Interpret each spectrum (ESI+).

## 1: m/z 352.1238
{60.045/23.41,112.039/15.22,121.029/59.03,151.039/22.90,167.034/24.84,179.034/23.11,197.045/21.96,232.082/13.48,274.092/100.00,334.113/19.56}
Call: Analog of Aceneuramic acid (CC(=O)NC(C(O)CC(=O)C(=O)O)C(O)C(O)C(O)CO); mass difference +42.0106, +C2H2O. Likely C13H21NO10, observed as [M+H]+. Eluted at 3.6 min.
Peaks: 334.113: C13H20NO9+ loss of H2O; 274.092: C11H16NO7+ loss of C2H6O3; 232.082: C9H14NO6+; 179.034: C9H7O4+; 167.034: C8H7O4+; 151.039: C8H7O3+; 121.029: C7H5O2+; 112.039: C5H6NO2+; 60.045: C2H6NO+

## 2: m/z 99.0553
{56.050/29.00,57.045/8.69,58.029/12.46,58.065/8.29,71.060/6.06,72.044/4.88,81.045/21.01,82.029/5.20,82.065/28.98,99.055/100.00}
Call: The ion is C4H7N2O+. Eluted at 3.5 min.
Peaks: 99.055: C4H7N2O+ precursor; 82.029: C4H4NO+ loss of NH3; 81.045: C4H5N2+ loss of H2O; 72.044: C3H6NO+ loss of HCN; 71.060: C3H7N2+ loss of CO; 58.029: C2H4NO+ loss of C2H3N; 57.045: C2H5N2+ loss of C2H2O; 56.050: C3H6N+ loss of HNCO

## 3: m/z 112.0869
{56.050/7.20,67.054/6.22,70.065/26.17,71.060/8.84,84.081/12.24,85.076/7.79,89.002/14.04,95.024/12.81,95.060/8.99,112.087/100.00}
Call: The ion is C5H10N3+. Eluted at 3.5 min.
Peaks: 112.087: C5H10N3+ precursor; 95.060: C5H7N2+ loss of NH3; 85.076: C4H9N2+ loss of HCN; 71.060: C3H7N2+ loss of C2H3N; 70.065: C4H8N+ loss of CH2N2; 56.050: C3H6N+ loss of C2H4N2

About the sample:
Instrument: Q Exactive
Run type: blank
Method: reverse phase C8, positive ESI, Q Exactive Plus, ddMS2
Title: Mice GIMap Large-Intestine Positive
Accession: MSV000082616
